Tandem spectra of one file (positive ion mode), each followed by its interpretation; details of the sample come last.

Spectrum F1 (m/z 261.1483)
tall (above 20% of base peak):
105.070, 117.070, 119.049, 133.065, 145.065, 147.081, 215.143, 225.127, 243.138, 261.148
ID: Fragments: 243.138 C16H19O2+, 145.065 C10H9O+, 133.065 C9H9O+. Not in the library, but it fragments like Kahweol (CC12C=Cc3occc3C1CCC13CC(CCC12)C(O)(CO)C3) offset by -54.0470 = -C4H6. Ion C16H21O3+, neutral C16H20O3. Treat the relationship as a lead only. Retention time: 541 s.

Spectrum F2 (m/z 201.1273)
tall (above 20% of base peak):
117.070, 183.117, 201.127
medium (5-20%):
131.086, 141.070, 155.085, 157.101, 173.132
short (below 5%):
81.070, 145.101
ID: Main product ions: 183.117 C14H15+, 173.132 C13H17+, 157.101 C12H13+, 141.070 C11H9+, 131.086 C10H11+, 117.070 C9H9+. The ion is C14H17O+. Retention time: 545 s.

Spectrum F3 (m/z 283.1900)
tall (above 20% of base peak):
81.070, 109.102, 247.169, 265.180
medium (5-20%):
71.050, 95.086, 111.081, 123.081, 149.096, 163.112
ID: Assigned ions: 265.180 C16H25O3+, 247.169 C16H23O2+, 109.102 C8H13+, 81.070 C6H9+. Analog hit: FA 18:2;O3 | [M+H-H2O]+ | delta -28.0313 | -C2H4. That gives C16H27O4+. The link is tentative. Retention time: 542 s.

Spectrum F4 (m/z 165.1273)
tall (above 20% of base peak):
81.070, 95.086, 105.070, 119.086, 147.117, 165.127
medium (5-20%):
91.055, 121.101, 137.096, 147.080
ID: Assigned ions: 147.117 C11H15+, 119.086 C9H11+, 105.070 C8H9+, 95.086 C7H11+, 91.055 C7H7+, 81.070 C6H9+. The ion is C11H17O+. Class: Organooxygen compounds. Retention time: 541 s.

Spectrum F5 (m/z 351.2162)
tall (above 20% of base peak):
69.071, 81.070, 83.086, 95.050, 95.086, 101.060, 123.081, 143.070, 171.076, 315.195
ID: Fragment formulas: 101.060 C5H9O2+, 83.086 C6H11+. The ion is C20H31O5+. Retention time: 545 s.

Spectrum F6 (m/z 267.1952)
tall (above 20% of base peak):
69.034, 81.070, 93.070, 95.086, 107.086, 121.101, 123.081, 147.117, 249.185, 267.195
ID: Assigned ions: 249.185 C16H25O2+, 147.117 C11H15+, 69.034 C4H5O+. The ion is C16H27O3+. Retention time: 551 s.

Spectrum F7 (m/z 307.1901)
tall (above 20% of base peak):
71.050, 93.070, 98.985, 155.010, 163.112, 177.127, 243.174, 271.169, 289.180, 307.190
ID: Fragment formulas: 289.180 C18H25O3+, 271.169 C18H23O2+, 177.127 C12H17O+, 163.112 C11H15O+. The ion is C18H27O4+. Retention time: 551 s.

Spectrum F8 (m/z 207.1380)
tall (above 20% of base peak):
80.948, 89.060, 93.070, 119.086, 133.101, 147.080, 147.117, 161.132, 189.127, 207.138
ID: Fragments: 189.127 C13H17O+, 161.132 C12H17+, 147.117 C11H15+, 119.086 C9H11+. The ion is C13H19O2+. Retention time: 548 s.

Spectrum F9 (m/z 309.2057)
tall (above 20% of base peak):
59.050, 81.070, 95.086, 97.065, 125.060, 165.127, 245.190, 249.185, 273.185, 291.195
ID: Main product ions: 249.185 C16H25O2+, 165.127 C11H17O+, 97.065 C6H9O+, 95.086 C7H11+, 81.070 C6H9+, 59.050 C3H7O+. The ion is C18H29O4+. Retention time: 548 s.

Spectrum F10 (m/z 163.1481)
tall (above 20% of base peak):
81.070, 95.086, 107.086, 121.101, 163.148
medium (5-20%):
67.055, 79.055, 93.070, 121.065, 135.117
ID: Assigned ions: 107.086 C8H11+, 95.086 C7H11+, 81.070 C6H9+. The ion is C12H19+. Retention time: 551 s.

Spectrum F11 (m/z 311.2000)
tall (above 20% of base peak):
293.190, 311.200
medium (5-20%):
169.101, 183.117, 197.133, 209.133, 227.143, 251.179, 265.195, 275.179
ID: Assigned ions: 293.190 C21H25O+, 265.195 C20H25+, 251.179 C19H23+, 209.133 C16H17+, 197.133 C15H17+, 169.101 C13H13+. The ion is C21H27O2+. Retention time: 545 s.

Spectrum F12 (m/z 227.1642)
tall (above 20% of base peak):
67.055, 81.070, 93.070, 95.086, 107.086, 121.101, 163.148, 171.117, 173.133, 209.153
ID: Assigned ions: 107.086 C8H11+, 95.086 C7H11+, 81.070 C6H9+. The ion is C13H23O3+. Retention time: 552 s.

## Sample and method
Source given for the study: Bathymodiolus antarcticus|1684310
Instrument: Q Exactive
Preparation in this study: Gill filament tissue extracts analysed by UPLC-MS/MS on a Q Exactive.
Material: gill filament
Dataset: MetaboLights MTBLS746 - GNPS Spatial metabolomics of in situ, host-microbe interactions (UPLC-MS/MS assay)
